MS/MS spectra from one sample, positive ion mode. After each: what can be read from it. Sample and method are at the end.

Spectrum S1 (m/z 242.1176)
strong (>30%): 105.034 [C7H5O+] 224.108 [C15H14NO+ (H2O lost)]
medium (5-30%): 76.994 95.052 97.027 [C5H5O2+] 98.974 107.043 110.976 116.986 131.049 [C9H7O+] 177.013 189.050 197.082 199.063 215.018 224.050 229.141 231.074
Annotation: Ion C15H16NO2+, likely [M+H]+ of C15H15NO2; structure open. (p = 0.91). RT 162 s.
Possible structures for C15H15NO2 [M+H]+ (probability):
- Benzamide, N-[(2S)-2-hydroxy-2-phenylethyl]-, O=C(NCC(O)c1ccccc1)c1ccccc1 (12%)
- N-[3-(2-hydroxyethyl)phenyl]benzamide, O=C(Nc1cccc(CCO)c1)c1ccccc1 (4%)
- N-(4-ethoxyphenyl)benzamide, CCOc1ccc(NC(=O)c2ccccc2)cc1 (3%)
- not listed (81%)

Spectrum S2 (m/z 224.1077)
strong (>30%): 105.033 [C7H5O+] 224.107 [precursor]
medium (5-30%): 106.043 109.101 159.967
weak (<5%): 182.989 195.058
Annotation: Ion formula C15H14NO+; adduct and structure open. (p = 1.00). RT 163 s.

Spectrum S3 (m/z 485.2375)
strong (>30%): 105.018 [C3H5O4+] 201.163 [C15H21+] 219.174 [C15H23O+] 249.061 [C9H13O8+]
medium (5-30%): 107.085 [C8H11+] 119.086 [C9H11+] 121.102 [C9H13+] 125.094 127.040 [C6H7O3+] 133.102 [C10H13+] 135.116 [C10H15+] 145.051 145.099 159.113 161.134 191.178 [C14H23+] 220.178 231.053
Annotation: Ion formula C24H37O10+; adduct and structure open. Likely class: Prenol lipids. (p = 0.99). RT 165 s.

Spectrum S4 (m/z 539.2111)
strong (>30%): 175.040 [C10H7O3+] 231.102 [C14H15O3+] 393.153 [C20H25O8+]
medium (5-30%): 176.041 232.104 341.147 [C13H25O10+] 394.155 498.496
weak (<5%): 147.046 147.069 395.164 507.500
Annotation: Ion C26H35O12+, likely [M+H]+ of C26H34O12; structure open. (p = 0.94). RT 172 s.
Possible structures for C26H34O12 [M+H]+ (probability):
- CC(C)=CCc1c(OC2OC(COC3OC(C)C(O)C(O)C3O)C(O)C(O)C2O)ccc2ccc(=O)oc12 (in silico) (18%)
- not listed (82%)

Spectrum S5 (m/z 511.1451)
strong (>30%): 245.082 [C14H13O4+]
medium (5-30%): 109.029 [C6H5O2+] 127.041 147.045 [C9H7O2+] 175.041 [C10H7O3+] 187.040 [C11H7O3+] 217.084 [C13H13O3+] 227.069 [C14H11O3+] 229.083 231.048 246.085 251.066 257.037 281.084 423.131 [C20H23O10+ (C3H4O3 lost)] 493.133 [C23H25O12+ (H2O lost)] 494.141
weak (<5%): 290.045
Annotation: Ion formula C23H27O13+; adduct and structure open. Likely class: Coumarins and derivatives. (p = 0.98). RT 173 s.

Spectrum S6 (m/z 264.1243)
strong (>30%): 229.086 [C14H13O3+ (H2O + NH3 lost)]
medium (5-30%): 159.045 [C10H7O2+] 175.041 187.041 189.051 230.091
weak (<5%): 145.062 147.043 152.067 176.045 203.069 230.058
Annotation: Ion C14H18NO4+, likely [M+NH4]+ of C14H14O4; structure open. (p = 0.96). RT 177 s.

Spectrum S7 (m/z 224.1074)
strong (>30%): 105.034 [C7H5O+] 224.104
medium (5-30%): 106.037
weak (<5%): 104.959 163.070
Annotation: Ion formula C15H14NO+; adduct and structure open. (p = 1.00). RT 187 s.

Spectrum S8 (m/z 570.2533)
strong (>30%): 244.132 [C15H18NO2+] 262.145 [C15H20NO3+]
medium (5-30%): 85.029 [C4H5O2+] 136.952 160.077 [C10H10NO+] 176.068 188.070 [C11H10NO2+] 189.072 226.120 245.136 263.145 [C19H19O+] 342.986 465.723 471.250 516.581 538.112 567.146 568.179
Annotation: Ion C27H40NO12+, likely [M+H]+ of C27H39NO12; structure open. (p = 0.91). RT 202 s.

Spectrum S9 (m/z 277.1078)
strong (>30%): 229.049 [C13H9O4+ (C2H8O lost)] 259.096 [C15H15O4+ (H2O lost)] 277.109 [precursor]
medium (5-30%): 201.053 [C12H9O3+ (C3H8O2 lost)] 227.073 243.068 [C14H11O4+ (CH6O lost)] 244.070 260.105
weak (<5%): 171.081 219.061 230.051
Annotation: Ion C15H17O5+, likely [M+H]+ of C15H16O5; structure open. Likely class: Coumarins and derivatives. (p = 0.97). RT 208 s.

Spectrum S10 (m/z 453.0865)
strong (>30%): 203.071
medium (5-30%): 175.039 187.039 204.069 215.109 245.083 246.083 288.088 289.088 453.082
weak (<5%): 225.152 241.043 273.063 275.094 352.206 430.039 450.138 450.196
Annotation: No annotation. RT 210 s.

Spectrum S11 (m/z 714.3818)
strong (>30%): 714.383 [precursor]
medium (5-30%): 169.134 [C9H17N2O+] 197.128 [C10H17N2O2+] 518.264 696.371 [C35H50N7O8+ (H2O lost)]
weak (<5%): 136.076 [C8H10NO+] 238.118 [C11H16N3O3+] 294.182 [C15H24N3O3+] 304.130 355.195 360.190 417.213 490.271 500.249 597.303 615.315 [C30H43N6O8+ (C5H9NO lost)] 686.387 [C34H52N7O8+ (CO lost)] 697.380
Annotation: Ion C35H52N7O9+, likely [M+H]+ of C35H51N7O9; structure open. Likely class: Carboxylic acids and derivatives. (p = 0.98). RT 217 s.
Possible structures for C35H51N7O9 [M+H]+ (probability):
- CC(C)C1NC(=O)C2CCCN2C(=O)C(C(C)C)NC(=O)C2CCCN2C(=O)C(C(C)O)NC(=O)CNC(=O)C(Cc2ccc(O)cc2)NC1=O (in silico) (21%)
- not listed (79%)

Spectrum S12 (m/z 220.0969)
strong (>30%): 159.069 220.098 [precursor]
medium (5-30%): 131.073 176.073 187.061 205.075
weak (<5%): 90.975 96.088 117.071 130.061 144.088 158.060 161.047 161.131 162.060 188.056 190.049 [C10H8NO3+ (C2H6 lost)] 206.079
Annotation: Ion formula C12H14NO3+; adduct and structure open. (p = 1.00). RT 230 s.

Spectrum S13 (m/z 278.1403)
strong (>30%): 243.103 [C15H15O3+ (H2O + NH3 lost)]
medium (5-30%): 159.042 175.037 187.038 189.055 [C11H9O3+ (C4H11NO lost)] 201.055 [C12H9O3+ (C3H11NO lost)] 244.102
weak (<5%): 129.069 131.051 [C9H7O+] 187.076 213.055 215.067 244.063
Annotation: Ion C15H20NO4+, likely [M+NH4]+ of C15H16O4; structure open. Likely class: Coumarins and derivatives. (p = 0.95). RT 235 s.

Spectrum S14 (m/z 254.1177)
strong (>30%): 105.034 [C7H5O+] 254.117 [precursor]
medium (5-30%): 106.037
Annotation: Ion formula C16H16NO2+; adduct and structure open. (p = 0.98). RT 268 s.

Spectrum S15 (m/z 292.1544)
strong (>30%): 229.084 [C14H13O3+ (C2H9NO lost)]
medium (5-30%): 159.045 [C10H7O2+] 175.040 [C10H7O3+] 187.078 230.089
weak (<5%): 176.047 187.039 201.058
Annotation: Ion C16H22NO4+, likely [M+NH4]+ of C16H18O4; structure open. Likely class: Coumarins and derivatives. (p = 0.98). RT 269 s.

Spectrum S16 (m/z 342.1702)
strong (>30%): 105.034 [C7H5O+] 324.161 [C20H22NO3+ (H2O lost)]
medium (5-30%): 77.037 83.915 136.075 [C8H10NO+] 159.066 [C7H11O4+] 160.072 162.928 185.099 189.086 202.123 [C13H16NO+] 203.130 325.163
weak (<5%): 131.967 142.076 161.079 183.079 307.147
Annotation: Ion formula C20H24NO4+; adduct and structure open. (p = 1.00). RT 271 s.

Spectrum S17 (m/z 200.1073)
strong (>30%): 200.107 [precursor]
medium (5-30%): 130.064 [C9H8N+ (C4H6O lost)] 146.062 [C9H8NO+ (C4H6 lost)] 158.060 [C10H8NO+ (C3H6 lost)] 167.073 170.061 [C11H8NO+ (C2H6 lost)] 172.112 [C12H14N+ (CO lost)] 182.098 [C13H12N+ (H2O lost)]
weak (<5%): 110.130 118.066 [C8H8N+ (C5H6O lost)] 131.072 132.040 136.946 155.062 156.081 [C11H10N+ (C2H4O lost)] 157.094 159.059 176.011
Annotation: Ion C13H14NO+, likely [M+H]+ of C13H13NO; structure open. (p = 0.71). RT 284 s.
Possible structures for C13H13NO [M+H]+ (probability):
- 3-(3'-Methyl-2'-butenylidene)-2-indolinone, CC(C)=CC=C1C(=O)Nc2ccccc21 (18%)
- 2-(3-methylbut-2-enylidene)-1H-indol-3-one, CC(C)=CC=C1Nc2ccccc2C1=O (14%)
- 7,7-dimethyl-1H-pyrano[2,3-g]indole, CC1(C)C=Cc2c(ccc3cc[nH]c23)O1 (6%)
- not listed (62%)

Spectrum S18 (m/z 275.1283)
strong (>30%): 229.085 [C14H13O3+ (C2H6O lost)]
medium (5-30%): 213.055 [C13H9O3+ (C3H10O lost)] 214.064 230.088
weak (<5%): 189.053 211.077
Annotation: Ion C16H19O4+, likely [M+H]+ of C16H18O4; structure open. Likely class: Coumarins and derivatives. (p = 0.99). RT 293 s.
Possible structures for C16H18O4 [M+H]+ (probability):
- CCOC(C)(C)C=Cc1cc2ccc(=O)oc2cc1O (in silico) (6%)
- CCOC(C)(C)C1Cc2cc3ccc(=O)oc3cc2O1 (in silico) (5%)
- CCOC1Cc2cc3ccc(=O)oc3cc2OC1(C)C (in silico) (3%)
- not listed (86%)

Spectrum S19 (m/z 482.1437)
strong (>30%): 244.062 [C13H10NO4+] 272.056 [C14H10NO5+] 482.147 [precursor]
medium (5-30%): 201.044 245.063 257.067 [C11H13O7+] 273.059 274.067 464.138 [C25H22NO8+ (H2O lost)]
weak (<5%): 200.037 207.140 271.949 271.988 273.004 326.037 395.247 406.089 463.681
Annotation: Ion C25H24NO9+, likely [M+H]+ of C25H23NO9; structure open. (p = 0.92). RT 315 s.

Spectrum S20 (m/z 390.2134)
strong (>30%): 187.097 [C9H15O4+] 373.185 [C18H29O8+ (NH3 lost)]
medium (5-30%): 90.981 101.060 [C5H9O2+] 169.088 202.084 227.129 [C12H19O4+] 245.137 [C12H21O5+] 320.049 350.147 374.189
weak (<5%): 105.066 129.054 189.185 [C11H25O2+] 324.090 329.082 349.143 354.231
Annotation: Ion C18H32NO8+, likely [M+NH4]+ of C18H28O8; structure open. (p = 0.94). RT 317 s.
Possible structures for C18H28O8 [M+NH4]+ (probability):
- O=C1CCCCC(=O)OCCCOC(=O)CCCCC(=O)OCCCO1 (in silico) (9%)
- CC1COC(=O)CCCCC(=O)OC(C)COC(=O)CCCCC(=O)O1 (in silico) (5%)
- CC1COC(=O)CCCCC(=O)OCC(C)OC(=O)CCCCC(=O)O1 (in silico) (3%)
- not listed (83%)

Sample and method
Organism or sample type: Citrus sinensis
MS platform: maXis 4G
Preparation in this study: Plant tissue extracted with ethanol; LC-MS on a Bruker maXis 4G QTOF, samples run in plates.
Hlb disease rating: 3.5
Strain: Hamlin
Health: Sick
Genotype: rootstock: Swingle
Material: Roots
Dataset: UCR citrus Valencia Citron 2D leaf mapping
